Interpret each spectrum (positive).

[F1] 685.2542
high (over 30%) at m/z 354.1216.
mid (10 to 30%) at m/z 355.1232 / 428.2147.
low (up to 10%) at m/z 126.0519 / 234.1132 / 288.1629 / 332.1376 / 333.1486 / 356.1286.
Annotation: C36H40F3N2O6S+ fits the precursor and fragments; [M+H]+ of C36H39F3N2O6S. Structure not assigned. Retention 3.4 min.

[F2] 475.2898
high (over 30%) at m/z 229.1539 [C11H21N2O3+].
mid (10 to 30%) at m/z 120.0803 [C8H10N+] / 219.1479 [C13H19N2O+] / 230.1570.
low (up to 10%) at m/z 110.0713 [C5H8N3+] / 121.0819 / 130.0955 / 241.0718 / 245.1287 / 376.2263.
Annotation: C25H39N4O5+; most likely C25H38N4O5 as [M+H]+. No structure assigned. Confidence 0.94. Retention 4.6 min.
Structure candidates for C25H38N4O5 [M+H]+, most likely first: CCC(C)C(NC(=O)C1CCCN1C(=O)C(Cc1ccccc1)NC(=O)C(N)C(C)C)C(=O)O (in silico) (0.12); CC(C)CC(NC(=O)C1CCCN1C(=O)C(Cc1ccccc1)NC(=O)C(N)C(C)C)C(=O)O (in silico) (0.05); something else (0.83)

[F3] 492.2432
high (over 30%) at m/z 159.0850 / 159.1117 [C7H15N2O2+] / 187.1069 [C8H15N2O3+] / 188.0699 [C11H10NO2+] / 205.0971 [C11H13N2O2+] / 288.1507 [C7H22N5O7+] / 306.1436 [C15H20N3O4+ (C8H14N2O3 lost)].
mid (10 to 30%) at m/z 120.0797 [C8H10N+] / 164.0692 [C9H10NO2+] / 307.1493.
Annotation: C23H34N5O7+; most likely C23H33N5O7 as [M+H]+. No structure assigned. Confidence 0.92. Retention 3.7 min.
Structure candidates for C23H33N5O7 [M+H]+, most likely first: CC(C)C(NC(=O)C(N)CO)C(=O)NC(C(=O)NC(Cc1c[nH]c2ccccc12)C(=O)O)C(C)O (in silico) (0.21); something else (0.79)

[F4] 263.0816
high (over 30%) at m/z 204.0321 [C10H5FN2O2+•] / 245.0719 [C13H10FN2O2+ (H2O lost)] / 263.0818 [C13H12FN2O3+ (precursor)].
mid (10 to 30%) at m/z 205.0392 [C10H6FN2O2+ (C3H6O lost)] / 217.0761 [C12H10FN2O+ (CH2O2 lost)].
low (up to 10%) at m/z 149.0296 / 169.0710 / 176.0357 / 177.0825 / 178.0834.
Annotation: C13H12FN2O3+; most likely C13H11FN2O3 as [M+H]+. No structure assigned. Likely class: Quinolines and derivatives. Confidence 0.96. Retention 4.5 min.
Structure candidates for C13H11FN2O3 [M+H]+, most likely first: Nc1cc2c(cc1F)c(=O)c(C(=O)O)cn2C1CC1 (0.38); something else (0.62)

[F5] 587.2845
high (over 30%) at m/z 343.1643 [C19H23N2O4+].
mid (10 to 30%) at m/z 344.1681 / 464.2167 / 465.2228 [C28H33O6+ (C5H6N4 lost)].
low (up to 10%) at m/z 299.1371 [C17H19N2O3+] / 341.1462 / 466.2267 / 587.2820 [C33H39N4O6+ (precursor)].
Annotation: C33H39N4O6+; most likely C33H38N4O6 as [M+H]+. No structure assigned. Likely class: Tetrapyrroles and derivatives. Confidence 0.94. Retention 5.5 min.
Structure candidates for C33H38N4O6 [M+H]+, most likely first: C=CC1=C(C)C(Cc2[nH]c(C=C3N=C(CC4NC(=O)C(C)=C4C=C)C(C)=C3CCC(=O)O)c(CCC(=O)O)c2C)NC1=O (in silico) (0.13); something else (0.87)

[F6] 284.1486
high (over 30%) at m/z 105.0691 [C8H9+ (C6H13NO5 lost)] / 266.1379 [C14H20NO4+ (H2O lost)].
mid (10 to 30%) at m/z 106.0721 / 121.0632 [C8H9O+ (C6H13NO4 lost)] / 134.0946 / 248.1264 [C14H18NO3+ (2 H2O lost)] / 267.1395.
low (up to 10%) at m/z 110.0698 / 132.0809 [C9H10N+ (C5H12O5 lost)] / 176.1052 [C11H14NO+ (C3H8O4 lost)].
Annotation: C14H22NO5+; most likely C14H21NO5 as [M+H]+. No structure assigned. Confidence 0.93. Retention 0.7 min.
Structure candidates for C14H21NO5 [M+H]+, most likely first: 3,4,5,6-tetrahydroxy-2-(2-phenylethylamino)hexanal, O=CC(NCCc1ccccc1)C(O)C(O)C(O)CO (0.14); OCC1OC(O)(CNCCc2ccccc2)C(O)C1O (in silico) (0.05); OC1COC(O)(CNCCc2ccccc2)C(O)C1O (in silico) (0.05); OCC1(O)OC(CNCCc2ccccc2)C(O)C1O (0.03); something else (0.73)

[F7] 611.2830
high (over 30%) at m/z 365.1460.
mid (10 to 30%) at m/z 321.1563 / 343.1655 / 366.1508 / 490.2307 / 611.2805 [C33H40N4NaO6+ (precursor)].
low (up to 10%) at m/z 202.0828 [C10H13NNaO2+] / 367.1597 / 488.2143 / 609.2725.
Annotation: C33H40N4NaO6+; most likely C33H40N4O6 as [M+Na]+. No structure assigned. Likely class: Tetrapyrroles and derivatives. Confidence 0.93. Retention 5.4 min.
Structure candidates for C33H40N4O6 [M+Na]+, most likely first: C=CC1=C(C)C(CC2=NC(=Cc3[nH]c(CC4NC(=O)C(C)=C4CC)c(C)c3CCC(=O)O)C(CCC(=O)O)=C2C)NC1=O (0.42); something else (0.58)

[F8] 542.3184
high (over 30%) at m/z 229.1543 [C11H21N2O3+].
mid (10 to 30%) at m/z 173.0916 [C7H13N2O3+] / 201.0872 [C11H11N3O+•] / 230.1568.
low (up to 10%) at m/z 183.0753 [C8H11N2O3+] / 183.1502 / 199.1094 / 200.1345 / 211.1464 [C16H19+] / 215.1436.
Annotation: C25H44N5O8+; most likely C25H43N5O8 as [M+H]+. No structure assigned. Likely class: Polypeptides. Confidence 0.93. Retention 4.1 min.

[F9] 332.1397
high (over 30%) at m/z 204.0682 / 245.1075 / 288.1498 [C16H19FN3O+ (CO2 lost)] / 314.1290 [C17H17FN3O2+ (H2O lost)] / 332.1391 [C17H19FN3O3+ (precursor)].
mid (10 to 30%) at m/z 203.0620 / 205.0731 [C11H11NO3+•] / 231.0548 [C12H8FN2O2+ (C5H11NO lost)] / 231.0915 / 268.1425.
Annotation: C17H19FN3O3+; most likely C17H18FN3O3 as [M+H]+. No structure assigned. Likely class: Quinolines and derivatives. Confidence 0.99. Retention 3.9 min.

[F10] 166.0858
high (over 30%) at m/z 103.0540 [C8H7+ (CH5NO2 lost)] / 120.0806 [C8H10N+ phenylalanine immonium].
mid (10 to 30%) at m/z 121.0833.
low (up to 10%) at m/z 91.0537 [C7H7+ benzyl/tropylium] / 93.0688 [C7H9+ from *Cc1ccccc1] / 102.0458 / 104.0571 / 107.0484 [C7H7O+ (C2H5NO lost)] / 118.0645 [C8H8N+ (CH4O2 lost)].
Annotation: [M+H]+, C9H11NO2, NC(Cc1ccccc1)C(=O)O, Phenylalanine [level 2]. Belongs to Organic acids and derivatives / Carboxylic acids and derivatives. Retention 0.6 min.

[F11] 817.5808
high (over 30%) at m/z 355.2615 [C24H35O2+] / 356.2649 / 373.2730 [C24H37O3+].
mid (10 to 30%) at m/z 337.2517 [C24H33O+] / 374.2764.
low (up to 10%) at m/z 213.1620 [C16H21+] / 319.2395 [C24H31+] / 338.2566 / 357.2664 / 391.2860.
Annotation: Composition C48H81O10+; not identified further. Likely class: Steroids and steroid derivatives. Confidence 1.00. Retention 5.6 min.
Structure candidates for C24H40O5 [2M+H]+, most likely first: cholic acid, CC(CCC(=O)O)C1CCC2C3C(O)CC4CC(O)CCC4(C)C3CC(O)C12C (0.30); something else (0.70)

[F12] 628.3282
high (over 30%) at m/z 155.0791 [C5H9N5O+•] / 284.1225 / 415.2168 [C18H31N4O7+].
mid (10 to 30%) at m/z 127.0882 / 186.1252 / 285.1257 / 397.2067 / 416.2155 [C22H30N3O5+].
low (up to 10%) at m/z 126.0537 [C6H8NO2+] / 214.1218 [C14H16NO+].
Annotation: C27H46N7O10+; most likely C27H45N7O10 as [M+H]+. No structure assigned. Confidence 0.94. Retention 3.3 min.
Structure candidates for C27H45N7O10 [M+H]+, most likely first: CCC(C)C(NC(=O)C(CCC(=O)O)NC(=O)CNC(=O)C1CCCN1C(=O)C(NC(=O)C(N)CC(N)=O)C(C)C)C(=O)O (in silico) (0.08); CC(C)CC(NC(=O)C(CCC(=O)O)NC(=O)CNC(=O)C1CCCN1C(=O)C(NC(=O)C(N)CC(N)=O)C(C)C)C(=O)O (in silico) (0.03); something else (0.89)

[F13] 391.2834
high (over 30%) at m/z 133.1003 [C10H13+] / 161.1320 [C12H17+] / 173.1303 / 337.2510 [C24H33O+ (3 H2O lost)] / 355.2620 [C24H35O2+ (2 H2O lost)].
mid (10 to 30%) at m/z 107.0837 / 131.0839 [C10H11+] / 147.1160 [C11H15+] / 207.1373 [C13H19O2+ (C11H20O2 lost)] / 211.1477 [C16H19+ (C8H20O4 lost)].
Annotation: C24H39O4+; most likely C24H38O4 as [M+H]+. No structure assigned. Likely class: Steroids and steroid derivatives. Confidence 0.77. Retention 5.6 min.
Structure candidates, most likely first: CC(CCC(=O)O)C1CCC2C3CC(=O)C4CC(O)CCC4(C)C3CCC12C as [M+H]+ (0.16); 3beta,7beta-Dihydroxychol-5-en-24-oic Acid, CC(CCC(=O)O)C1CCC2C3C(O)C=C4CC(O)CCC4(C)C3CCC12C as [M+H]+ (0.06); Muricholic acid, CC(CCC(=O)O)C1CCC2C3C(O)C(O)C4CC(O)CCC4(C)C3CCC12C as [M+H-H2O]+ (0.04); 12alpha-hydroxy-3-oxo-5beta-cholan-24-oate, CC(CCC(=O)O)C1CCC2C3CCC4CC(=O)CCC4(C)C3CC(O)C12C as [M+H]+ (0.04); something else (0.70)

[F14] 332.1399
high (over 30%) at m/z 245.1073 / 288.1496 [C16H19FN3O+ (CO2 lost)] / 314.1290 [C17H17FN3O2+ (H2O lost)] / 332.1385 [C17H19FN3O3+ (precursor)].
mid (10 to 30%) at m/z 203.0603 / 204.0688 [C11H9FN2O+•] / 205.0760 / 231.0560 [C12H8FN2O2+ (C5H11NO lost)] / 231.0921 [C13H12FN2O+ (C4H7NO2 lost)] / 246.1104.
Annotation: C17H19FN3O3+; most likely C17H18FN3O3 as [M+H]+. No structure assigned. Likely class: Quinolines and derivatives. Confidence 0.99. Retention 3.3 min.

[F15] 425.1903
high (over 30%) at m/z 198.0913 [C13H12NO+] / 246.1131 [C17H14N2+•] / 264.1213 [C14H18NO4+ (C6H11NO4 lost)] / 341.1482 [C19H21N2O4+ (CH8O4 lost)] / 342.1525 [C16H24NO7+ (C4H5NO lost)] / 389.1690 [C20H25N2O6+ (2 H2O lost)].
mid (10 to 30%) at m/z 129.1017 [C6H13N2O+] / 228.0978 [C11H16O5+•] / 265.1240 / 331.2224.
Annotation: C20H29N2O8+; most likely C20H28N2O8 as [M+H]+. No structure assigned. Likely class: Carboxylic acids and derivatives. Confidence 0.91. Retention 2.9 min.
Structure candidates for C20H28N2O8 [M+H]+, most likely first: O=C(CNC(Cc1ccccc1)C(=O)N1CCCC1C(=O)O)C(O)C(O)C(O)CO (in silico) (0.19); O=C(O)C1CCCN1C(=O)C(Cc1ccccc1)NCC1(O)OC(CO)C(O)C1O (in silico) (0.04); something else (0.77)

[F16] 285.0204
high (over 30%) at m/z 108.0440 [C6H6NO+ (C4H4ClN3OS lost)] / 156.0105 [C6H6NO2S+ from *S(=O)(=O)c1ccc(N)cc1].
mid (10 to 30%) at m/z 92.0487 [C6H6N+ from *c1ccc(N)cc1] / 130.0158 [C4H5ClN3+ from *Nc1ccc(Cl)nn1].
low (up to 10%) at m/z 93.0527 / 109.0472 / 132.0130 / 157.0135 / 158.0061.
Annotation: Sulfachloropyridazine, Nc1ccc(S(=O)(=O)Nc2ccc(Cl)nn2)cc1; C10H9ClN4O2S, [M+H]+. No standard was run. Likely class: Benzene and substituted derivatives. Confidence 0.90. Retention 3.5 min.
Structure candidates for C10H9ClN4O2S [M+H]+, most likely first: Sulfachloropyridazine, Nc1ccc(S(=O)(=O)Nc2ccc(Cl)nn2)cc1 (0.90); Sulfaclozine, Nc1ccc(S(=O)(=O)Nc2cncc(Cl)n2)cc1 (0.04); something else (0.06)

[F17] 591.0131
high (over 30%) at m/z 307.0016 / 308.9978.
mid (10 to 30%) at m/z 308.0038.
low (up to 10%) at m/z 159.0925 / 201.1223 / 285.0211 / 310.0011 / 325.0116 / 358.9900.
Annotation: Composition C20H18Cl2N8NaO4S2+; not identified further. Likely class: Benzene and substituted derivatives. Confidence 0.97. Retention 3.6 min.

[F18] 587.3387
high (over 30%) at m/z 101.0711 [C4H9N2O+] / 183.1113 [C9H15N2O2+] / 197.1284 [C10H17N2O2+] / 201.1230 [C9H17N2O3+] / 211.1072 [C10H15N2O3+] / 214.1527 / 229.1192 [C11H13N6+] / 339.1626 / 341.2188 [C18H31NO5+•] / 357.1761.
Annotation: C26H47N6O9+; most likely C26H46N6O9 as [M+H]+. No structure assigned. Likely class: Carboxylic acids and derivatives. Confidence 0.95. Retention 3.7 min.

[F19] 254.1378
high (over 30%) at m/z 105.0697 [C8H9+ (C5H11NO4 lost)] / 120.0802 [C8H10N+ (C5H10O4 lost)] / 148.1110 [C10H14N+ (C3H6O4 lost)] / 175.1205 / 218.1181 / 236.1282 [C13H18NO3+ (H2O lost)].
mid (10 to 30%) at m/z 103.0572 / 144.0650 [C6H10NO3+ (C7H10O lost)] / 167.0839 / 176.1061 [C11H14NO+ (C2H6O3 lost)].
Annotation: C13H20NO4+; most likely C13H19NO4 as [M+H]+. No structure assigned. Confidence 0.92. Retention 0.9 min.

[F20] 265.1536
high (over 30%) at m/z 120.0794 [C8H10N+ (C6H11NO3 lost)].
mid (10 to 30%) at m/z 103.0544 [C8H7+ (C6H14N2O3 lost)] / 121.0826.
low (up to 10%) at m/z 105.0695 [C8H9+ (C6H12N2O3 lost)] / 120.9932 / 132.1025 / 155.9793 / 158.0880 / 164.1075 / 223.1006.
Annotation: C14H21N2O3+; most likely C14H20N2O3 as [M+H]+. No structure assigned. Likely class: Carboxylic acids and derivatives. Confidence 0.91. Retention 1.6 min.

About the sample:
Listed for the study as a whole: Homo sapiens, Rattus norvegicus
MS platform: maXis
Preparation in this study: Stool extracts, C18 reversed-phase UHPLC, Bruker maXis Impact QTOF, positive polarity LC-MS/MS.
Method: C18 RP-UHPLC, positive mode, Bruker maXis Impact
Material: stool
Study: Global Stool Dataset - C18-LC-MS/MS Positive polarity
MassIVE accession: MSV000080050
